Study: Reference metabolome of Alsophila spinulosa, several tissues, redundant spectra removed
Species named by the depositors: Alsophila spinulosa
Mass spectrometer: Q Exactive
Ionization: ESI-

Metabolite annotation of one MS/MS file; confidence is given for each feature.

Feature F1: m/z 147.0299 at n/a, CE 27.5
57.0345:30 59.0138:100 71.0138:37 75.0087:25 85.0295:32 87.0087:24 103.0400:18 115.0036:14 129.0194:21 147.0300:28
Composition C5H7O5-; not identified further. Estimated probability 1.00.
Peaks: 57.0345 = C3H5O- (C2H2O4 lost); 59.0138 = C2H3O2- (C3H4O3 lost); 71.0138 = C3H3O2- (C2H4O3 lost); 75.0087 = C2H3O3- (C3H4O2 lost); 85.0295 = C4H5O2- (CH2O3 lost); 87.0087 = C3H3O3- (C2H4O2 lost); 103.0400 = C4H7O3- (CO2 lost); 115.0036 = C4H3O4- (CH4O lost); 129.0194 = C5H5O4- (H2O lost); 147.0300 = C5H7O5- (precursor)

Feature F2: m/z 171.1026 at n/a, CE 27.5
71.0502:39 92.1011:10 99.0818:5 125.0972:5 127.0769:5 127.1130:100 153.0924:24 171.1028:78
Composition C9H15O3-; not identified further. Estimated probability 1.00.
Peaks: 71.0502 = C4H7O-; 99.0818 = C6H11O- (C3H4O2 lost); 125.0972 = C8H13O- (CH2O2 lost); 127.0769 = C7H11O2- (C2H4O lost); 127.1130 = C8H15O- (CO2 lost); 153.0924 = C9H13O2- (H2O lost); 171.1028 = C9H15O3- (precursor)

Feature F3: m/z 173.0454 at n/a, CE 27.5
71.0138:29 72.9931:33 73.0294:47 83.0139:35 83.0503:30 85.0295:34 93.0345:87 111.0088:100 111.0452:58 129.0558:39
Composition C7H9O5-; not identified further. Estimated probability 1.00.
Peaks: 71.0138 = C3H3O2-; 72.9931 = C2HO3-; 73.0294 = C3H5O2-; 83.0139 = C4H3O2- (C3H6O3 lost); 83.0503 = C5H7O- (C2H2O4 lost); 85.0295 = C4H5O2- (C3H4O3 lost); 93.0345 = C6H5O- (CH4O4 lost); 111.0088 = C5H3O3- (C2H6O2 lost); 111.0452 = C6H7O2- (CH2O3 lost); 129.0558 = C6H9O3- (CO2 lost)

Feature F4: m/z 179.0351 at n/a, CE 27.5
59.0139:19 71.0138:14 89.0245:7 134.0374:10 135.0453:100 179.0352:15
C9H7O4-; most likely C9H8O4 as [M-H]-. No structure assigned. Estimated probability 0.99.
Peaks: 59.0139 = C2H3O2-; 71.0138 = C3H3O2-; 135.0453 = C8H7O2- (CO2 lost); 179.0352 = C9H7O4- (precursor)

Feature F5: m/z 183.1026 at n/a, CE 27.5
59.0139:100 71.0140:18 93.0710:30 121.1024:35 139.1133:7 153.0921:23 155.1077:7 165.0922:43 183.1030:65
Composition C10H15O3-; not identified further. Estimated probability 1.00.
Peaks: 59.0139 = C2H3O2-; 71.0140 = C3H3O2-; 93.0710 = C7H9- (C3H6O3 lost); 121.1024 = C9H13- (CH2O3 lost); 139.1133 = C9H15O- (CO2 lost); 153.0921 = C9H13O2- (CH2O lost); 155.1077 = C9H15O2- (CO lost); 165.0922 = C10H13O2- (H2O lost); 183.1030 = C10H15O3- (precursor)

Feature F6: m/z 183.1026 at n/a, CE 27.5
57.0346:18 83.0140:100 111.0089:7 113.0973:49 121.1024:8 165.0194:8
Composition C10H15O3-; not identified further. Estimated probability 0.99.
Peaks: 57.0346 = C3H5O-; 83.0140 = C4H3O2-; 111.0089 = C5H3O3- (C5H12 lost); 113.0973 = C7H13O- (C3H2O2 lost); 121.1024 = C9H13- (CH2O3 lost)

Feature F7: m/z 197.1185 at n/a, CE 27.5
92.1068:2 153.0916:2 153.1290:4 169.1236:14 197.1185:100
Composition C11H17O3-; not identified further. Estimated probability 1.00.
Peaks: 153.0916 = C9H13O2- (C2H4O lost); 153.1290 = C10H17O- (CO2 lost); 169.1236 = C10H17O2- (CO lost); 197.1185 = C11H17O3- (precursor)

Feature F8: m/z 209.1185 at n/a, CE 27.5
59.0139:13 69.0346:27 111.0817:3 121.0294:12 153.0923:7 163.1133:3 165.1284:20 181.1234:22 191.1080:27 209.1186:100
Composition C12H17O3-; not identified further. Estimated probability 1.00.
Peaks: 59.0139 = C2H3O2-; 69.0346 = C4H5O-; 111.0817 = C7H11O- (C5H6O2 lost); 121.0294 = C7H5O2- (C5H12O lost); 153.0923 = C9H13O2- (C3H4O lost); 163.1133 = C11H15O- (CH2O2 lost); 165.1284 = C11H17O- (CO2 lost); 181.1234 = C11H17O2- (CO lost); 191.1080 = C12H15O2- (H2O lost); 209.1186 = C12H17O3- (precursor)

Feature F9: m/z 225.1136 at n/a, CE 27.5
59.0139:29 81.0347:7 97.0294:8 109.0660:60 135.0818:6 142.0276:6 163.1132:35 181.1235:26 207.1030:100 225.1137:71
C12H17O4-; most likely C12H18O4 as [M-H]-. No structure assigned. Estimated probability 0.96.
Peaks: 59.0139 = C2H3O2-; 81.0347 = C5H5O-; 97.0294 = C5H5O2-; 109.0660 = C7H9O-; 135.0818 = C9H11O- (C3H6O3 lost); 163.1132 = C11H15O- (CH2O3 lost); 181.1235 = C11H17O2- (CO2 lost); 207.1030 = C12H15O3- (H2O lost); 225.1137 = C12H17O4- (precursor)
Ranked candidates for C12H18O4 [M-H]-: 7-(2-hydroxy-5-oxocyclopenten-1-yl)heptanoic acid, O=C(O)CCCCCCC1=C(O)CCC1=O: 16%; 6-(2-formyl-5-oxocyclopentyl)hexanoic acid, O=CC1CCC(=O)C1CCCCCC(=O)O: 7%; 7-(4-hydroxy-5-oxocyclopenten-1-yl)heptanoic acid, O=C(O)CCCCCCC1=CCC(O)C1=O: 3%; something else: 74%

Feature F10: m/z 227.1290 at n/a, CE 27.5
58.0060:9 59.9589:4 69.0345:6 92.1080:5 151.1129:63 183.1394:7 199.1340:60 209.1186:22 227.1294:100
Composition C12H19O4-; not identified further. Estimated probability 0.99.
Peaks: 69.0345 = C4H5O-; 151.1129 = C10H15O- (C2H4O3 lost); 183.1394 = C11H19O2- (CO2 lost); 199.1340 = C11H19O3- (CO lost); 209.1186 = C12H17O3- (H2O lost); 227.1294 = C12H19O4- (precursor)

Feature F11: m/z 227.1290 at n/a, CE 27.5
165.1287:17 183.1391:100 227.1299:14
Composition C12H19O4-; not identified further. Estimated probability 1.00.
Peaks: 165.1287 = C11H17O- (CH2O3 lost); 183.1391 = C11H19O2- (CO2 lost); 227.1299 = C12H19O4- (precursor)

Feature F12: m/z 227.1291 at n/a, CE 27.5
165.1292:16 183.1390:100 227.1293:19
Composition C12H19O4-; not identified further. Estimated probability 1.00.
Peaks: 165.1292 = C11H17O- (CH2O3 lost); 183.1390 = C11H19O2- (CO2 lost); 227.1293 = C12H19O4- (precursor)

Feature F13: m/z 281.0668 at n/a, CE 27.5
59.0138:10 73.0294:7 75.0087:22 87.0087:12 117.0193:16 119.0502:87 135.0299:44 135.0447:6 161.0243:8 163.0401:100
C13H13O7-; most likely C13H14O7 as [M-H]-. No structure assigned. Likely class: Cinnamic acids and derivatives. Estimated probability 0.99.
Peaks: 59.0138 = C2H3O2-; 73.0294 = C3H5O2-; 75.0087 = C2H3O3-; 87.0087 = C3H3O3-; 117.0193 = C4H5O4-; 119.0502 = C8H7O-; 135.0299 = C4H7O5-; 135.0447 = C8H7O2-; 161.0243 = C9H5O3-; 163.0401 = C9H7O3-
Ranked candidates for C13H14O7 [M-H]-: O=C(C=Cc1ccc(O)cc1)OC(C(=O)O)C(O)CO (in silico): 6%; O=C(C=Cc1ccc(O)cc1)OC(CO)C(O)C(=O)O (in silico): 5%; O=C(C=Cc1ccc(O)cc1)OCC(O)C(O)C(=O)O (in silico): 4%; something else: 85%

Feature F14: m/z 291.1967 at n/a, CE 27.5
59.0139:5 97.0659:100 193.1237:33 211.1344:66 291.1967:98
Composition C18H27O3-; not identified further. Estimated probability 0.99.
Peaks: 59.0139 = C2H3O2-; 97.0659 = C6H9O-; 193.1237 = C12H17O2- (C6H10O lost); 211.1344 = C12H19O3- (C6H8 lost); 291.1967 = C18H27O3- (precursor)

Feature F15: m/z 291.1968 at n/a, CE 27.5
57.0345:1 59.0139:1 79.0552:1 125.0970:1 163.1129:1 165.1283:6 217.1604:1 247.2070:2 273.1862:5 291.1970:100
Composition C18H27O3-; not identified further. Likely class: Fatty Acyls. Estimated probability 1.00.
Peaks: 57.0345 = C3H5O-; 59.0139 = C2H3O2-; 79.0552 = C6H7-; 125.0970 = C8H13O-; 163.1129 = C11H15O-; 165.1283 = C11H17O-; 217.1604 = C15H21O- (C3H6O2 lost); 247.2070 = C17H27O- (CO2 lost); 273.1862 = C18H25O2- (H2O lost); 291.1970 = C18H27O3- (precursor)

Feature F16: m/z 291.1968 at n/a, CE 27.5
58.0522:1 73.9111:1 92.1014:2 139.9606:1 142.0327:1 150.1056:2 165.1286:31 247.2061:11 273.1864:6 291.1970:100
C18H27O3-; most likely C18H28O3 as [M-H]-. No structure assigned. Estimated probability 0.97.
Peaks: 165.1286 = C11H17O-; 247.2061 = C17H27O- (CO2 lost); 273.1864 = C18H25O2- (H2O lost); 291.1970 = C18H27O3- (precursor)
Ranked candidates for C18H28O3 [M-H]-: 8-[3-oxo-2-[(E)-pent-2-enyl]cyclopenten-1-yl]octanoic acid, CCC=CCC1=C(CCCCCCCC(=O)O)CCC1=O: 28%; 10-OPDA, CCC=CCC1C=CC(=O)C1CCCCCCCC(=O)O: 12%; CCCCC=CC1CCC(=O)C1CC=CCCCC(=O)O: 4%; something else: 56%

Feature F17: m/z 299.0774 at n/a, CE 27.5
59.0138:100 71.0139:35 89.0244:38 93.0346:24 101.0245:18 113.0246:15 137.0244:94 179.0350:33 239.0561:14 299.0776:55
Composition C13H15O8-; not identified further. Estimated probability 1.00.
Peaks: 59.0138 = C2H3O2-; 71.0139 = C3H3O2-; 89.0244 = C3H5O3-; 93.0346 = C6H5O-; 101.0245 = C4H5O3-; 113.0246 = C5H5O3-; 137.0244 = C7H5O3-; 179.0350 = C9H7O4-; 239.0561 = C11H11O6- (C2H4O2 lost); 299.0776 = C13H15O8- (precursor)

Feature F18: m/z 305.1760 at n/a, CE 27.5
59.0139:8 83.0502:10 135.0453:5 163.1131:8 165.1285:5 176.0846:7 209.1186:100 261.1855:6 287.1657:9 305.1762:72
C18H25O4-; most likely C18H26O4 as [M-H]-. No structure assigned. Estimated probability 0.99.
Peaks: 59.0139 = C2H3O2-; 83.0502 = C5H7O-; 135.0453 = C8H7O2-; 163.1131 = C11H15O-; 165.1285 = C11H17O-; 209.1186 = C12H17O3- (C6H8O lost); 261.1855 = C17H25O2- (CO2 lost); 287.1657 = C18H23O3- (H2O lost); 305.1762 = C18H25O4- (precursor)

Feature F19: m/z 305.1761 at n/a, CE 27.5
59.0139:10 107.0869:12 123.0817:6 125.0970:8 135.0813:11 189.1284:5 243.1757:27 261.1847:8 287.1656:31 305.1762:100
C18H25O4-; most likely C18H26O4 as [M-H]-. No structure assigned. Estimated probability 0.99.
Peaks: 59.0139 = C2H3O2-; 107.0869 = C8H11-; 123.0817 = C8H11O-; 125.0970 = C8H13O-; 135.0813 = C9H11O-; 189.1284 = C13H17O-; 243.1757 = C17H23O- (CH2O3 lost); 287.1656 = C18H23O3- (H2O lost); 305.1762 = C18H25O4- (precursor)

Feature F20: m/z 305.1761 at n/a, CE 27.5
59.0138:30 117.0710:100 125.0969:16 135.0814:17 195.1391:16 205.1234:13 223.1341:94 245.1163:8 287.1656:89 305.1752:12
C18H25O4-; most likely C18H26O4 as [M-H]-. No structure assigned. Estimated probability 0.96.
Peaks: 59.0138 = C2H3O2-; 117.0710 = C9H9-; 125.0969 = C8H13O-; 135.0814 = C9H11O-; 195.1391 = C12H19O2-; 205.1234 = C13H17O2-; 223.1341 = C13H19O3- (C5H6O lost); 287.1656 = C18H23O3- (H2O lost); 305.1752 = C18H25O4- (precursor)

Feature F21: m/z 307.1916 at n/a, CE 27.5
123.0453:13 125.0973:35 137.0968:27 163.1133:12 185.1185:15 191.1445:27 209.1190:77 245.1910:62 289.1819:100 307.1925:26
Composition C18H27O4-; not identified further. Estimated probability 1.00.
Peaks: 123.0453 = C7H7O2-; 125.0973 = C8H13O-; 137.0968 = C9H13O-; 163.1133 = C11H15O-; 185.1185 = C10H17O3-; 191.1445 = C13H19O-; 209.1190 = C12H17O3- (C6H10O lost); 245.1910 = C17H25O- (CH2O3 lost); 289.1819 = C18H25O3- (H2O lost); 307.1925 = C18H27O4- (precursor)

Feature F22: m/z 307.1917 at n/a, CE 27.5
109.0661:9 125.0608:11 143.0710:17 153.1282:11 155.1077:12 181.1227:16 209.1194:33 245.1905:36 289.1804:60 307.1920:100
Composition C18H27O4-; not identified further. Estimated probability 1.00.
Peaks: 109.0661 = C7H9O-; 125.0608 = C7H9O2-; 143.0710 = C7H11O3-; 153.1282 = C10H17O-; 155.1077 = C9H15O2-; 181.1227 = C11H17O2-; 209.1194 = C12H17O3- (C6H10O lost); 245.1905 = C17H25O- (CH2O3 lost); 289.1804 = C18H25O3- (H2O lost); 307.1920 = C18H27O4- (precursor)

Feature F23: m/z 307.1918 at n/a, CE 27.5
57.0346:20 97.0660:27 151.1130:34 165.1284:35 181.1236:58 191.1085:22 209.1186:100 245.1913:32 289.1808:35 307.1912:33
Composition C18H27O4-; not identified further. Estimated probability 1.00.
Peaks: 57.0346 = C3H5O-; 97.0660 = C6H9O-; 151.1130 = C10H15O-; 165.1284 = C11H17O-; 181.1236 = C11H17O2-; 191.1085 = C12H15O2-; 209.1186 = C12H17O3- (C6H10O lost); 245.1913 = C17H25O- (CH2O3 lost); 289.1808 = C18H25O3- (H2O lost); 307.1912 = C18H27O4- (precursor)

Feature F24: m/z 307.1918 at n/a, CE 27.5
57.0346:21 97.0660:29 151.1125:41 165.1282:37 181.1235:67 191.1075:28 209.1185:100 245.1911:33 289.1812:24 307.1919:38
Composition C18H27O4-; not identified further. Estimated probability 1.00.
Peaks: 57.0346 = C3H5O-; 97.0660 = C6H9O-; 151.1125 = C10H15O-; 165.1282 = C11H17O-; 181.1235 = C11H17O2-; 191.1075 = C12H15O2-; 209.1185 = C12H17O3- (C6H10O lost); 245.1911 = C17H25O- (CH2O3 lost); 289.1812 = C18H25O3- (H2O lost); 307.1919 = C18H27O4- (precursor)

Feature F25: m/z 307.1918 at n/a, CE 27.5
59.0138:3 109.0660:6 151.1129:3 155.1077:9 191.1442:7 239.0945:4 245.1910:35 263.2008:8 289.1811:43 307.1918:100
Composition C18H27O4-; not identified further. Estimated probability 1.00.
Peaks: 59.0138 = C2H3O2-; 109.0660 = C7H9O-; 151.1129 = C10H15O-; 155.1077 = C9H15O2-; 191.1442 = C13H19O-; 245.1910 = C17H25O- (CH2O3 lost); 289.1811 = C18H25O3- (H2O lost); 307.1918 = C18H27O4- (precursor)

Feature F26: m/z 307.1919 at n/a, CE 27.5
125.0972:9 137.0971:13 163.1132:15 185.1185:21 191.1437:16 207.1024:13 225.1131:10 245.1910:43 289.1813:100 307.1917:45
Composition C18H27O4-; not identified further. Estimated probability 1.00.
Peaks: 125.0972 = C8H13O-; 137.0971 = C9H13O-; 163.1132 = C11H15O-; 185.1185 = C10H17O3-; 191.1437 = C13H19O-; 207.1024 = C12H15O3-; 225.1131 = C12H17O4- (C6H10 lost); 245.1910 = C17H25O- (CH2O3 lost); 289.1813 = C18H25O3- (H2O lost); 307.1917 = C18H27O4- (precursor)

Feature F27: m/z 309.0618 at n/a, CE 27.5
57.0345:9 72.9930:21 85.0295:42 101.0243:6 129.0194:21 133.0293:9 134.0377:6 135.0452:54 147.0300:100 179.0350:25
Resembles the [M-H]- spectrum of caftaric acid (O=C(C=Cc1ccc(O)c(O)c1)OC(C(=O)O)C(O)C(=O)O, m/z 311.0409); the precursor differs by +CH2 -O. (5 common, 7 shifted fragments) Ion C14H13O8-, neutral C14H14O8. The formula is firmer than the structure.
Peaks: 57.0345 = C3H5O-; 72.9930 = C2HO3-; 85.0295 = C4H5O2-; 101.0243 = C4H5O3-; 129.0194 = C5H5O4-; 133.0293 = C8H5O2-; 135.0452 = C8H7O2-; 147.0300 = C5H7O5-; 179.0350 = C9H7O4-

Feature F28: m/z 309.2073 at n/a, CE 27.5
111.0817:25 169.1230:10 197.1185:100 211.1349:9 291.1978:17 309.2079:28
Composition C18H29O4-; not identified further. Estimated probability 1.00.
Peaks: 111.0817 = C7H11O-; 169.1230 = C10H17O2-; 197.1185 = C11H17O3-; 211.1349 = C12H19O3- (C6H10O lost); 309.2079 = C18H29O4- (precursor)

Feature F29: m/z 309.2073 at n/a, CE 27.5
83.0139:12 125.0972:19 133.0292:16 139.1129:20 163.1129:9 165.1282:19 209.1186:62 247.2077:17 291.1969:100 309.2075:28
Composition C18H29O4-; not identified further. Estimated probability 1.00.
Peaks: 83.0139 = C4H3O2-; 125.0972 = C8H13O-; 133.0292 = C8H5O2-; 139.1129 = C9H15O-; 163.1129 = C11H15O-; 165.1282 = C11H17O-; 209.1186 = C12H17O3-; 247.2077 = C17H27O- (CH2O3 lost); 291.1969 = C18H27O3- (H2O lost); 309.2075 = C18H29O4- (precursor)

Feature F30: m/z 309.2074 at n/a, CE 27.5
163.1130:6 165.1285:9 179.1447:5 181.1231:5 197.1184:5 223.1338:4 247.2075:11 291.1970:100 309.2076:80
Composition C18H29O4-; not identified further. Estimated probability 1.00.
Peaks: 163.1130 = C11H15O-; 165.1285 = C11H17O-; 179.1447 = C12H19O-; 181.1231 = C11H17O2-; 197.1184 = C11H17O3-; 223.1338 = C13H19O3- (C5H10O lost); 247.2075 = C17H27O- (CH2O3 lost); 291.1970 = C18H27O3- (H2O lost); 309.2076 = C18H29O4- (precursor)

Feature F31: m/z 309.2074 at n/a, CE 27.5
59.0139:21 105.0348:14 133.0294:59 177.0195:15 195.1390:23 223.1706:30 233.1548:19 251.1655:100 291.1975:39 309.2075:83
Composition C18H29O4-; not identified further. Likely class: Fatty Acyls. Estimated probability 1.00.
Peaks: 59.0139 = C2H3O2-; 105.0348 = C7H5O-; 133.0294 = C8H5O2-; 195.1390 = C12H19O2-; 223.1706 = C14H23O2- (C4H6O2 lost); 233.1548 = C15H21O2- (C3H8O2 lost); 251.1655 = C15H23O3- (C3H6O lost); 291.1975 = C18H27O3- (H2O lost); 309.2075 = C18H29O4- (precursor)

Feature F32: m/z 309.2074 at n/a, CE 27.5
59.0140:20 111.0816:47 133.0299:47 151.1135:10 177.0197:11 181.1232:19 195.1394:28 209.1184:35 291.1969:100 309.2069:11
Composition C18H29O4-; not identified further. Estimated probability 0.99.
Peaks: 59.0140 = C2H3O2-; 111.0816 = C7H11O-; 133.0299 = C8H5O2-; 151.1135 = C10H15O-; 181.1232 = C11H17O2-; 195.1394 = C12H19O2-; 209.1184 = C12H17O3-; 291.1969 = C18H27O3- (H2O lost); 309.2069 = C18H29O4- (precursor)

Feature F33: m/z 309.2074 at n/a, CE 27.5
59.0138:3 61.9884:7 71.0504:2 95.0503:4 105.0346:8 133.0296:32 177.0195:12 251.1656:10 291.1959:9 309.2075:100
Composition C18H29O4-; not identified further. Estimated probability 0.99.
Peaks: 59.0138 = C2H3O2-; 71.0504 = C4H7O-; 95.0503 = C6H7O-; 105.0346 = C7H5O-; 133.0296 = C8H5O2-; 251.1656 = C15H23O3- (C3H6O lost); 291.1959 = C18H27O3- (H2O lost); 309.2075 = C18H29O4- (precursor)

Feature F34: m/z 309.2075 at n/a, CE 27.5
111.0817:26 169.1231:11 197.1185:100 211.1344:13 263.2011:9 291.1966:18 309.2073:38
Composition C18H29O4-; not identified further. Estimated probability 1.00.
Peaks: 111.0817 = C7H11O-; 169.1231 = C10H17O2-; 197.1185 = C11H17O3-; 211.1344 = C12H19O3- (C6H10O lost); 263.2011 = C17H27O2- (CH2O2 lost); 291.1966 = C18H27O3- (H2O lost); 309.2073 = C18H29O4- (precursor)

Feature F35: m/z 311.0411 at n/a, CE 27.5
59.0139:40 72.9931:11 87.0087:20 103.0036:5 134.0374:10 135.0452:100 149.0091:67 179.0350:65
[M-H]- of caftaric acid (C13H12O9); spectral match. O=C(C=Cc1ccc(O)c(O)c1)OC(C(=O)O)C(O)C(=O)O Stereochemistry is not determined.
Peaks: 59.0139 = C2H3O2- acetate or sugar cross-ring ion; 72.9931 = C2HO3-; 87.0087 = C3H3O3-; 103.0036 = C3H3O4-; 134.0374 = C8H6O2-•; 135.0452 = C8H7O2- from *C=Cc1ccc(O)c(O)c1; 149.0091 = C4H5O6- from *OC(C(=O)O)C(O)C(=O)O; 179.0350 = C9H7O4- caffeate

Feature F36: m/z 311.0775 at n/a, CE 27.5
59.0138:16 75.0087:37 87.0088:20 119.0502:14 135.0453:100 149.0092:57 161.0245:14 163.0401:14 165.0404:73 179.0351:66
C14H15O8-; most likely C14H16O8 as [M-H]-. No structure assigned. Likely class: Cinnamic acids and derivatives. Estimated probability 0.99.
Peaks: 59.0138 = C2H3O2-; 75.0087 = C2H3O3-; 87.0088 = C3H3O3-; 119.0502 = C8H7O-; 135.0453 = C8H7O2-; 149.0092 = C4H5O6-; 161.0245 = C9H5O3-; 163.0401 = C9H7O3-; 165.0404 = C5H9O6-; 179.0351 = C9H7O4-

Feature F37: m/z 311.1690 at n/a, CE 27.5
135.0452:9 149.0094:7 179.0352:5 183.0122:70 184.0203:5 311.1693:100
C17H27O3S-; most likely C17H28O3S as [M-H]-. No structure assigned. Estimated probability 0.95.
Peaks: 135.0452 = C8H7O2-; 183.0122 = C8H7O3S-; 311.1693 = C17H27O3S- (precursor)
Ranked candidates for C17H28O3S [M-H]-: 4-undecan-3-ylbenzenesulfonic acid, CCCCCCCCC(CC)c1ccc(S(=O)(=O)O)cc1: 13%; 4-undecan-6-ylbenzenesulfonic acid, CCCCCC(CCCCC)c1ccc(S(=O)(=O)O)cc1: 11%; C11-LAS, CCCCCCC(CCCC)c1ccc(S(=O)(=O)O)cc1: 7%; 4-undecan-2-ylbenzenesulfonic acid, CCCCCCCCCC(C)c1ccc(S(=O)(=O)O)cc1: 7%; something else: 62%

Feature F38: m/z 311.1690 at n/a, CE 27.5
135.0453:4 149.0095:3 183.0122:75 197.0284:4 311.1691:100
C17H27O3S-; most likely C17H28O3S as [M-H]-. No structure assigned. Estimated probability 0.98.
Peaks: 135.0453 = C8H7O2-; 183.0122 = C8H7O3S-; 197.0284 = C9H9O3S-; 311.1691 = C17H27O3S- (precursor)
Ranked candidates for C17H28O3S [M-H]-: 4-undecan-3-ylbenzenesulfonic acid, CCCCCCCCC(CC)c1ccc(S(=O)(=O)O)cc1: 13%; 4-undecan-6-ylbenzenesulfonic acid, CCCCCC(CCCCC)c1ccc(S(=O)(=O)O)cc1: 11%; C11-LAS, CCCCCCC(CCCC)c1ccc(S(=O)(=O)O)cc1: 7%; 4-undecan-2-ylbenzenesulfonic acid, CCCCCCCCCC(C)c1ccc(S(=O)(=O)O)cc1: 7%; something else: 62%
